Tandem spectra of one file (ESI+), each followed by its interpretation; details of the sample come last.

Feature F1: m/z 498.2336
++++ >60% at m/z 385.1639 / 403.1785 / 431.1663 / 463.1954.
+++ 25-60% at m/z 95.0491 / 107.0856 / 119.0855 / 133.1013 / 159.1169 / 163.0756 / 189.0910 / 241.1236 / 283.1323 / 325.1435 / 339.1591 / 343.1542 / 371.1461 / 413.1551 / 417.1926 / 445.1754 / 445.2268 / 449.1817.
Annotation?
Ion C24H36NO10+, likely [M+NH4]+ of C24H32O10; structure open. It comes off at 7.0 min.
Peak assignments: m/z 463.1954 C24H31O9+; m/z 449.1817 C23H29O9+; m/z 385.1639 C22H25O6+; m/z 339.1591 C21H23O4+; m/z 189.0910 C12H13O2+; m/z 163.0756 C10H11O2+; m/z 159.1169 C12H15+; m/z 133.1013 C10H13+; m/z 119.0855 C9H11+; m/z 107.0856 C8H11+; m/z 95.0491 C6H7O+

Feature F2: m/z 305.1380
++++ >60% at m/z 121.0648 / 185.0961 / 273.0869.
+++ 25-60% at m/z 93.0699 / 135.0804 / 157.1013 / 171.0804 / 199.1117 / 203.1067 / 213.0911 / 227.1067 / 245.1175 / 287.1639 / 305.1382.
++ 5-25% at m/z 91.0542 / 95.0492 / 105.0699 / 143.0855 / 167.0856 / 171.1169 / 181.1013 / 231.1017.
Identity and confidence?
Composition C17H21O5+; not identified further. It comes off at 7.5 min.
Peak assignments: m/z 305.1382 C17H21O5+ precursor; m/z 245.1175 C15H17O3+; m/z 231.1017 C14H15O3+; m/z 227.1067 C15H15O2+; m/z 213.0911 C14H13O2+; m/z 203.1067 C13H15O2+; m/z 199.1117 C14H15O+; m/z 185.0961 C13H13O+; m/z 181.1013 C14H13+; m/z 171.1169 C13H15+; m/z 171.0804 C12H11O+; m/z 167.0856 C13H11+; m/z 157.1013 C12H13+; m/z 143.0855 C11H11+; m/z 135.0804 C9H11O+; m/z 121.0648 C8H9O+; m/z 105.0699 C8H9+; m/z 95.0492 C6H7O+; m/z 93.0699 C7H9+; m/z 91.0542 C7H7+

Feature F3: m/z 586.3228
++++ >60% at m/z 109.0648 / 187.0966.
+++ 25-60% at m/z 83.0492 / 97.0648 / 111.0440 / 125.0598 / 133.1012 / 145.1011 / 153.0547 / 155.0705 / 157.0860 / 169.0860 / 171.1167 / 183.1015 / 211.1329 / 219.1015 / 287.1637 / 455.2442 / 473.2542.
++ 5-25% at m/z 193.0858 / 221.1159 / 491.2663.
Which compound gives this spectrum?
Ion C29H48NO11+, likely [M+NH4]+ of C29H44O11; structure open. It comes off at 7.7 min.
Peak assignments: m/z 473.2542 C27H37O7+; m/z 455.2442 C27H35O6+; m/z 287.1637 C18H23O3+; m/z 219.1015 C13H15O3+; m/z 211.1329 C12H19O3+; m/z 193.0858 C11H13O3+; m/z 187.0966 C9H15O4+; m/z 183.1015 C10H15O3+; m/z 171.1167 C13H15+; m/z 169.0860 C9H13O3+; m/z 157.0860 C8H13O3+; m/z 155.0705 C8H11O3+; m/z 153.0547 C8H9O3+; m/z 145.1011 C11H13+; m/z 133.1012 C10H13+; m/z 125.0598 C7H9O2+; m/z 111.0440 C6H7O2+; m/z 109.0648 C7H9O+; m/z 97.0648 C6H9O+; m/z 83.0492 C5H7O+

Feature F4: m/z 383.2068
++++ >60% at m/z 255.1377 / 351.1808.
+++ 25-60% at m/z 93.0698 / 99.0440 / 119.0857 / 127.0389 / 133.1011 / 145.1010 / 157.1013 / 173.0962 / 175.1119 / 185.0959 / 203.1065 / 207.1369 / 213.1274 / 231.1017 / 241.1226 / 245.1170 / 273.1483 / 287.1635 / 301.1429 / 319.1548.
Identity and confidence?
Ion C20H31O7+, likely [M+H]+ of C20H30O7; structure open. It comes off at 7.8 min.
Peak assignments: m/z 351.1808 C19H27O6+; m/z 319.1548 C18H23O5+; m/z 301.1429 C18H21O4+; m/z 287.1635 C18H23O3+; m/z 273.1483 C17H21O3+; m/z 255.1377 C17H19O2+; m/z 203.1065 C13H15O2+; m/z 185.0959 C13H13O+; m/z 175.1119 C12H15O+; m/z 173.0962 C12H13O+; m/z 157.1013 C12H13+; m/z 145.1010 C11H13+; m/z 133.1011 C10H13+; m/z 127.0389 C6H7O3+; m/z 119.0857 C9H11+; m/z 99.0440 C5H7O2+; m/z 93.0698 C7H9+

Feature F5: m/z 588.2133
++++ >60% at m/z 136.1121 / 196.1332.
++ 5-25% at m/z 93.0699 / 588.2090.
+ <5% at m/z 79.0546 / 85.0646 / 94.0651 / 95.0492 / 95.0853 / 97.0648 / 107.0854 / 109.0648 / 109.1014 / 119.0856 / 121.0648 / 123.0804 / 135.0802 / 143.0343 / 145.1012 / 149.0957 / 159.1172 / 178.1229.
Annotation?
Formula only (level 4): ion C22H38NO17+; adduct uncertain. It comes off at 7.8 min.
Peak assignments: m/z 588.2090 C22H38NO17+ precursor; m/z 196.1332 C11H18NO2+; m/z 136.1121 C9H14N+; m/z 119.0856 C9H11+; m/z 93.0699 C7H9+

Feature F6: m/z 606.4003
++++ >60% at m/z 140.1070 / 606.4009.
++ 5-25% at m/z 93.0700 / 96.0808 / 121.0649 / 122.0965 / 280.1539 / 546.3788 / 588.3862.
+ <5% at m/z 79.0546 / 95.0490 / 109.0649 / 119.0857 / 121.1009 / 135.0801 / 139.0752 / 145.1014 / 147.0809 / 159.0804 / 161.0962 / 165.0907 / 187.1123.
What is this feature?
Composition C34H56NO8+; not identified further. It comes off at 7.8 min.
Peak assignments: m/z 606.4009 C34H56NO8+ precursor; m/z 546.3788 C32H52NO6+; m/z 280.1539 C15H22NO4+; m/z 140.1070 C8H14NO+; m/z 122.0965 C8H12N+; m/z 121.0649 C8H9O+; m/z 96.0808 C6H10N+; m/z 93.0700 C7H9+

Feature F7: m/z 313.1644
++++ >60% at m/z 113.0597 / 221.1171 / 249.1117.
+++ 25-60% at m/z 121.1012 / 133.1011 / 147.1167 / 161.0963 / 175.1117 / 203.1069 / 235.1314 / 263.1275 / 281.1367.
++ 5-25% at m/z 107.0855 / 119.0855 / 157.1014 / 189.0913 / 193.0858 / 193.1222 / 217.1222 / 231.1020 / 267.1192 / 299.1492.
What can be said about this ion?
Ion C16H25O6+, likely [M+H]+ of C16H24O6; structure open. It comes off at 7.9 min.
Peak assignments: m/z 299.1492 C15H23O6+; m/z 263.1275 C15H19O4+; m/z 249.1117 C14H17O4+; m/z 231.1020 C14H15O3+; m/z 221.1171 C13H17O3+; m/z 217.1222 C14H17O2+; m/z 203.1069 C13H15O2+; m/z 193.1222 C12H17O2+; m/z 193.0858 C11H13O3+; m/z 175.1117 C12H15O+; m/z 161.0963 C11H13O+; m/z 157.1014 C12H13+; m/z 147.1167 C11H15+; m/z 133.1011 C10H13+; m/z 121.1012 C9H13+; m/z 119.0855 C9H11+; m/z 113.0597 C6H9O2+; m/z 107.0855 C8H11+

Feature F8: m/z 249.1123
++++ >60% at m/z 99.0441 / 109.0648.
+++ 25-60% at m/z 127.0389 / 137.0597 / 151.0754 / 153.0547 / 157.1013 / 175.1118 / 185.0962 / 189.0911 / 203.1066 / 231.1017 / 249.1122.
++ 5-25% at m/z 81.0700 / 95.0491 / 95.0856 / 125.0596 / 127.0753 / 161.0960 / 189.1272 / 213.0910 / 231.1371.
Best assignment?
Composition C14H17O4+; not identified further. Co-elutes with F7, which gives this ion as a fragment: possibly formed in the source. It comes off at 7.9 min.
Peak assignments: m/z 249.1122 C14H17O4+ precursor; m/z 231.1017 C14H15O3+; m/z 213.0910 C14H13O2+; m/z 203.1066 C13H15O2+; m/z 189.0911 C12H13O2+; m/z 185.0962 C13H13O+; m/z 175.1118 C12H15O+; m/z 161.0960 C11H13O+; m/z 157.1013 C12H13+; m/z 153.0547 C8H9O3+; m/z 151.0754 C9H11O2+; m/z 137.0597 C8H9O2+; m/z 127.0753 C7H11O2+; m/z 127.0389 C6H7O3+; m/z 125.0596 C7H9O2+; m/z 109.0648 C7H9O+; m/z 99.0441 C5H7O2+; m/z 95.0856 C7H11+; m/z 95.0491 C6H7O+; m/z 81.0700 C6H9+

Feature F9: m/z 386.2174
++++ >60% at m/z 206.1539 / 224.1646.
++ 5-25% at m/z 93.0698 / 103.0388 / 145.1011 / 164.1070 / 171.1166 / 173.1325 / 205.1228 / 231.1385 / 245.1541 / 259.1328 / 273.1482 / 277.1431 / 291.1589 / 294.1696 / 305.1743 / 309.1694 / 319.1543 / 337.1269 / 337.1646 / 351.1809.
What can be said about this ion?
Composition C19H32NO7+; not identified further. It comes off at 8.0 min.
Peak assignments: m/z 351.1809 C19H27O6+; m/z 337.1646 C18H25O6+; m/z 319.1543 C18H23O5+; m/z 309.1694 C17H25O5+; m/z 305.1743 C18H25O4+; m/z 294.1696 C16H24NO4+; m/z 291.1589 C17H23O4+; m/z 277.1431 C16H21O4+; m/z 273.1482 C17H21O3+; m/z 259.1328 C16H19O3+; m/z 245.1541 C16H21O2+; m/z 224.1646 C13H22NO2+; m/z 206.1539 C13H20NO+; m/z 205.1228 C13H17O2+; m/z 173.1325 C13H17+; m/z 171.1166 C13H15+; m/z 164.1070 C10H14NO+; m/z 145.1011 C11H13+; m/z 103.0388 C4H7O3+; m/z 93.0698 C7H9+

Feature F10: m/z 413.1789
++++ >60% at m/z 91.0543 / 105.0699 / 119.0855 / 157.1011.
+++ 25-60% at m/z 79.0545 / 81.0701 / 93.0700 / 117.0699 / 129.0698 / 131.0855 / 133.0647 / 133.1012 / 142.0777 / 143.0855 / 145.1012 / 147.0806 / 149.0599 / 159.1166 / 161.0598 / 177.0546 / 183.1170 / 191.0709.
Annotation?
Best formula C20H28O9 as [M+H]+; not identified further. It comes off at 8.0 min.
Peak assignments: m/z 191.0709 C11H11O3+; m/z 183.1170 C14H15+; m/z 177.0546 C10H9O3+; m/z 161.0598 C10H9O2+; m/z 159.1166 C12H15+; m/z 157.1011 C12H13+; m/z 149.0599 C9H9O2+; m/z 147.0806 C10H11O+; m/z 145.1012 C11H13+; m/z 143.0855 C11H11+; m/z 142.0777 C11H10+•; m/z 133.1012 C10H13+; m/z 133.0647 C9H9O+; m/z 131.0855 C10H11+; m/z 129.0698 C10H9+; m/z 119.0855 C9H11+; m/z 117.0699 C9H9+; m/z 105.0699 C8H9+; m/z 93.0700 C7H9+; m/z 91.0543 C7H7+; m/z 81.0701 C6H9+; m/z 79.0545 C6H7+

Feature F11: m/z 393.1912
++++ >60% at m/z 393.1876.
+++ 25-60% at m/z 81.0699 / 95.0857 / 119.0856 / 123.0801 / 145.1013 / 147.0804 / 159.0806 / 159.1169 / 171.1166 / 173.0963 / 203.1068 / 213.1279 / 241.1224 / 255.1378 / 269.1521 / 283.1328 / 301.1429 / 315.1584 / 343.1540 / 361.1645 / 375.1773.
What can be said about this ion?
Unassigned. It comes off at 8.4 min.

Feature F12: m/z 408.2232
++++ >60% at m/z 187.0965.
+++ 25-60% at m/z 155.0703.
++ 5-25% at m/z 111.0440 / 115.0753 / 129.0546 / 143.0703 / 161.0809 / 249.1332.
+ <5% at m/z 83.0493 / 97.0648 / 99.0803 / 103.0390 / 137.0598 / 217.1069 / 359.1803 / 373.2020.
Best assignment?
Ion C18H34NO9+, likely [M+NH4]+ of C18H30O9; structure open. It comes off at 8.5 min.
Peak assignments: m/z 249.1332 C11H21O6+; m/z 187.0965 C9H15O4+; m/z 161.0809 C7H13O4+; m/z 155.0703 C8H11O3+; m/z 143.0703 C7H11O3+; m/z 129.0546 C6H9O3+; m/z 115.0753 C6H11O2+; m/z 111.0440 C6H7O2+; m/z 83.0493 C5H7O+
Ranked candidates for C18H30O9 [M+NH4]+: 16% COC(=O)CCCCC(=O)OCCOCCOC(=O)CCCCC(=O)OC (in silico); 5% CCCC(C(=O)OC)C(=O)OCCOCCOC(=O)C(CCC)C(=O)OC; 5% COC(=O)C(C(=O)OCCOCCOC(=O)C(C(=O)OC)C(C)C)C(C)C; 74% not listed

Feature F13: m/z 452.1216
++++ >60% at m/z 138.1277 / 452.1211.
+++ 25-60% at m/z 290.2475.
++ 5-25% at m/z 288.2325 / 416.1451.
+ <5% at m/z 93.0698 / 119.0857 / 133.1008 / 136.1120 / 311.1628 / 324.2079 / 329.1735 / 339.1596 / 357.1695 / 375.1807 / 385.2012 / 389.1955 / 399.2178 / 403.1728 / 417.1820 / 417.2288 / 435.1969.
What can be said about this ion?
No confident match or formula. It comes off at 8.5 min.

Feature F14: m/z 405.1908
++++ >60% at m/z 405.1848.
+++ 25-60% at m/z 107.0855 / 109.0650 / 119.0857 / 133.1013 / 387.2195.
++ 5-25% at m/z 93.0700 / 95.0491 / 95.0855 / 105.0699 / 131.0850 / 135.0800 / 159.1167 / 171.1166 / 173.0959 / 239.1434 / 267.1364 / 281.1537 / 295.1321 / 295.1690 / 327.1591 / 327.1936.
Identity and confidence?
Unknown. It comes off at 8.6 min.

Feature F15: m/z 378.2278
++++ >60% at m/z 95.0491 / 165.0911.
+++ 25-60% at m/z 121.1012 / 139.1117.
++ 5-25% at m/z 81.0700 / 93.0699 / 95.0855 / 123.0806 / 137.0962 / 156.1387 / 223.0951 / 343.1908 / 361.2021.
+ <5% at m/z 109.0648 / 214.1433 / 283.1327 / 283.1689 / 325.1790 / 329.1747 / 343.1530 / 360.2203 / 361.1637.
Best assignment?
Composition C21H32NO5+; not identified further. It comes off at 8.8 min.
Peak assignments: m/z 361.2021 C21H29O5+; m/z 343.1908 C21H27O4+; m/z 329.1747 C20H25O4+; m/z 325.1790 C21H25O3+; m/z 283.1689 C19H23O2+; m/z 214.1433 C11H20NO3+; m/z 165.0911 C10H13O2+; m/z 156.1387 C9H18NO+; m/z 139.1117 C9H15O+; m/z 137.0962 C9H13O+; m/z 123.0806 C8H11O+; m/z 121.1012 C9H13+; m/z 95.0855 C7H11+; m/z 95.0491 C6H7O+; m/z 93.0699 C7H9+; m/z 81.0700 C6H9+

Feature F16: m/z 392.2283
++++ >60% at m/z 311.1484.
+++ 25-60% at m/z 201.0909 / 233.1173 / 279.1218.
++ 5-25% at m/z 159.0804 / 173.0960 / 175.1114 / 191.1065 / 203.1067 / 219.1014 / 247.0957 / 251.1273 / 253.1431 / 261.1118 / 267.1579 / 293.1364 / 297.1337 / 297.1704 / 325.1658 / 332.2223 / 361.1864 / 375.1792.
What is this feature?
Ion C18H34NO8+, likely [M+NH4]+ of C18H30O8; structure open. It comes off at 8.9 min.
Peak assignments: m/z 361.1864 C17H29O8+; m/z 325.1658 C17H25O6+; m/z 311.1484 C16H23O6+; m/z 297.1704 C16H25O5+; m/z 297.1337 C15H21O6+; m/z 279.1218 C15H19O5+; m/z 261.1118 C15H17O4+; m/z 203.1067 C13H15O2+; m/z 201.0909 C13H13O2+; m/z 191.1065 C12H15O2+; m/z 175.1114 C12H15O+; m/z 173.0960 C12H13O+; m/z 159.0804 C11H11O+
Ranked candidates for C18H30O8 [M+NH4]+: 10% tetramethyl decane-1,1,10,10-tetracarboxylate, COC(=O)C(CCCCCCCCC(C(=O)OC)C(=O)OC)C(=O)OC; 5% tetramethyl decane-1,5,6,10-tetracarboxylate, COC(=O)CCCCC(C(=O)OC)C(CCCCC(=O)OC)C(=O)OC; 85% not listed

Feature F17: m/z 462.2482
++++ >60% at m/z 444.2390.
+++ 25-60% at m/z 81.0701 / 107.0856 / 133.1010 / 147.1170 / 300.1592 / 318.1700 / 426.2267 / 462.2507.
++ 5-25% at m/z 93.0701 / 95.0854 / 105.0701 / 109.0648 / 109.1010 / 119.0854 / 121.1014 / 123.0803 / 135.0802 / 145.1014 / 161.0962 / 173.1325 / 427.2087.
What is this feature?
Composition C25H36NO7+; not identified further. It comes off at 8.9 min.
Peak assignments: m/z 462.2507 C25H36NO7+ precursor; m/z 444.2390 C25H34NO6+; m/z 426.2267 C25H32NO5+; m/z 318.1700 C18H24NO4+; m/z 300.1592 C18H22NO3+; m/z 173.1325 C13H17+; m/z 161.0962 C11H13O+; m/z 147.1170 C11H15+; m/z 145.1014 C11H13+; m/z 135.0802 C9H11O+; m/z 133.1010 C10H13+; m/z 123.0803 C8H11O+; m/z 121.1014 C9H13+; m/z 119.0854 C9H11+; m/z 109.1010 C8H13+; m/z 109.0648 C7H9O+; m/z 107.0856 C8H11+; m/z 105.0701 C8H9+; m/z 95.0854 C7H11+; m/z 93.0701 C7H9+; m/z 81.0701 C6H9+

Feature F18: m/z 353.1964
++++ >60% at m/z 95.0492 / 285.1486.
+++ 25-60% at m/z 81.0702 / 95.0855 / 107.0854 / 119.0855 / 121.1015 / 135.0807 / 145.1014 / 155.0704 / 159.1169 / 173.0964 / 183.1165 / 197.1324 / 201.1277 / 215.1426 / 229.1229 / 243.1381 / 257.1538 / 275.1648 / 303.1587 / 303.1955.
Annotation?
Composition C19H29O6+; not identified further. It comes off at 9.1 min.
Peak assignments: m/z 303.1587 C18H23O4+; m/z 285.1486 C18H21O3+; m/z 275.1648 C17H23O3+; m/z 257.1538 C17H21O2+; m/z 243.1381 C16H19O2+; m/z 215.1426 C15H19O+; m/z 201.1277 C14H17O+; m/z 183.1165 C14H15+; m/z 173.0964 C12H13O+; m/z 159.1169 C12H15+; m/z 155.0704 C8H11O3+; m/z 145.1014 C11H13+; m/z 135.0807 C9H11O+; m/z 121.1015 C9H13+; m/z 119.0855 C9H11+; m/z 107.0854 C8H11+; m/z 95.0855 C7H11+; m/z 95.0492 C6H7O+; m/z 81.0702 C6H9+

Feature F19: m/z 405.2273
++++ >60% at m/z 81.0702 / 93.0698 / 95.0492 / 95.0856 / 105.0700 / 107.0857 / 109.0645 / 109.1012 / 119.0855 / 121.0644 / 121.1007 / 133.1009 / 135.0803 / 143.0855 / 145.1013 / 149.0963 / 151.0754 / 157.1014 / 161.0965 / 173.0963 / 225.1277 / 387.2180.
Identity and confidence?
Unknown. It comes off at 9.2 min.

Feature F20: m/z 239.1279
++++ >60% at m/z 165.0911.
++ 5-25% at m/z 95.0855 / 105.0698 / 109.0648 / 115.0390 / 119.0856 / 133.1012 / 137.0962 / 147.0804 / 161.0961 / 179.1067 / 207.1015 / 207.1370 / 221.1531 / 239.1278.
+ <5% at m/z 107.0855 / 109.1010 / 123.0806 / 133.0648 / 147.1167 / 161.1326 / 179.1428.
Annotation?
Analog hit: Methyl jasmonate | CCC=CCC1C(=O)CCC1CC(=O)OC | [M+H]+ | delta +13.9793 | +O -H2. Formula C13H18O4, [M+H]+. Treat the relationship as a lead only. It comes off at 9.2 min.
Peak assignments: m/z 239.1278 C13H19O4+ precursor; m/z 207.1015 C12H15O3+; m/z 179.1067 C11H15O2+; m/z 165.0911 C10H13O2+; m/z 161.1326 C12H17+; m/z 161.0961 C11H13O+; m/z 147.1167 C11H15+; m/z 147.0804 C10H11O+; m/z 137.0962 C9H13O+; m/z 133.1012 C10H13+; m/z 133.0648 C9H9O+; m/z 123.0806 C8H11O+; m/z 119.0856 C9H11+; m/z 109.1010 C8H13+; m/z 109.0648 C7H9O+; m/z 107.0855 C8H11+; m/z 105.0698 C8H9+; m/z 95.0855 C7H11+

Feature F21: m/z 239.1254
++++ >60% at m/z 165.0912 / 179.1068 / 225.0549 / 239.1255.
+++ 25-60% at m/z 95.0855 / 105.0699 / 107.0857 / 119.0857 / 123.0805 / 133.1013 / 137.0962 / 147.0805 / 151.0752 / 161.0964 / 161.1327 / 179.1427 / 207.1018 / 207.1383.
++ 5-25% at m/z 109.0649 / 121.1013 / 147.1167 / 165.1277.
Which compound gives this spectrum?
Ion C11H20NaO4+, likely [M+Na]+ of C11H20O4; structure open. It comes off at 9.3 min.
Peak assignments: m/z 239.1255 C11H20NaO4+ precursor; m/z 179.1068 C11H15O2+; m/z 165.1277 C11H17O+; m/z 165.0912 C10H13O2+; m/z 161.0964 C11H13O+; m/z 151.0752 C9H11O2+; m/z 147.1167 C11H15+; m/z 147.0805 C10H11O+; m/z 137.0962 C9H13O+; m/z 133.1013 C10H13+; m/z 123.0805 C8H11O+; m/z 121.1013 C9H13+; m/z 119.0857 C9H11+; m/z 109.0649 C7H9O+; m/z 107.0857 C8H11+; m/z 105.0699 C8H9+; m/z 95.0855 C7H11+

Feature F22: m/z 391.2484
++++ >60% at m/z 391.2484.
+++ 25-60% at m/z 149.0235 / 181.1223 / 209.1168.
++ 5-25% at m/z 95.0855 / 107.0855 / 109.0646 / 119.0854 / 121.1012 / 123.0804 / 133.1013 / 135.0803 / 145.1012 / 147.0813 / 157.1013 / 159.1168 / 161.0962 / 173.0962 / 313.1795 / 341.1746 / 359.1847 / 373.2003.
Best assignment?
Best ion formula, uncertain: C23H35O5+. It comes off at 9.3 min.
Peak assignments: m/z 391.2484 C23H35O5+ precursor; m/z 313.1795 C20H25O3+; m/z 209.1168 C12H17O3+; m/z 181.1223 C11H17O2+; m/z 173.0962 C12H13O+; m/z 161.0962 C11H13O+; m/z 159.1168 C12H15+; m/z 157.1013 C12H13+; m/z 149.0235 C8H5O3+; m/z 147.0813 C10H11O+; m/z 145.1012 C11H13+; m/z 135.0803 C9H11O+; m/z 133.1013 C10H13+; m/z 123.0804 C8H11O+; m/z 121.1012 C9H13+; m/z 119.0854 C9H11+; m/z 109.0646 C7H9O+; m/z 107.0855 C8H11+; m/z 95.0855 C7H11+

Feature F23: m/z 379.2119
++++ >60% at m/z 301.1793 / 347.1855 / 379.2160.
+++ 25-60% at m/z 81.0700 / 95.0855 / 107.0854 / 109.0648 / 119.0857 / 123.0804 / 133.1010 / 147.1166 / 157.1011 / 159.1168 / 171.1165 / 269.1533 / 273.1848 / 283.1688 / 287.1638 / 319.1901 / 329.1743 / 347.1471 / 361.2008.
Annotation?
Not annotated. It comes off at 9.3 min.

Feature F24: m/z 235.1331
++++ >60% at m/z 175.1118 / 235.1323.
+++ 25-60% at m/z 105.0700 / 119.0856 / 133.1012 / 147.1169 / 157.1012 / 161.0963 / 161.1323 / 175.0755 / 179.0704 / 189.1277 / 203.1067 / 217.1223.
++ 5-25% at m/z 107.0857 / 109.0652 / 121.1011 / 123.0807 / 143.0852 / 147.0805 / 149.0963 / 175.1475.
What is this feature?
Level 3: related to the [M+H]+ ion of Eremofortin B, C=C(C)C1CC2(C)C(=CC1=O)C1OC1C(O)C2C, with -CH2 (-14.0157 Da). Formula C14H18O3, [M+H]+. Treat the relationship as a lead only. It comes off at 9.3 min.
Peak assignments: m/z 235.1323 C14H19O3+ precursor; m/z 217.1223 C14H17O2+; m/z 189.1277 C13H17O+; m/z 179.0704 C10H11O3+; m/z 175.1118 C12H15O+; m/z 175.0755 C11H11O2+; m/z 161.1323 C12H17+; m/z 161.0963 C11H13O+; m/z 157.1012 C12H13+; m/z 149.0963 C10H13O+; m/z 147.1169 C11H15+; m/z 147.0805 C10H11O+; m/z 143.0852 C11H11+; m/z 133.1012 C10H13+; m/z 123.0807 C8H11O+; m/z 121.1011 C9H13+; m/z 119.0856 C9H11+; m/z 109.0652 C7H9O+; m/z 107.0857 C8H11+; m/z 105.0700 C8H9+

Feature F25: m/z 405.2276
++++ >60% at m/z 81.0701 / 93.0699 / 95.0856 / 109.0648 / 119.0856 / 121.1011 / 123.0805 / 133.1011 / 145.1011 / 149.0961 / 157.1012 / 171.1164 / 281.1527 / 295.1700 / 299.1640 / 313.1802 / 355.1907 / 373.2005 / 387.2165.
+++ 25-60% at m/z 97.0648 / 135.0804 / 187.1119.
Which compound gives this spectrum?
No confident match or formula. It comes off at 9.4 min.

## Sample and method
Source given for the study: environmental samples
MS platform: Q Exactive
Study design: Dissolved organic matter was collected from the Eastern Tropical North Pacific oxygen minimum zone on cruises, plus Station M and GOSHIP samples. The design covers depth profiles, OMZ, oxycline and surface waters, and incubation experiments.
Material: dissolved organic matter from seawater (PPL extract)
Extract: solid phase extraction (PPL), methanol
Method: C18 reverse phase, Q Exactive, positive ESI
Dataset: Lab ETNP 2017 and 2018
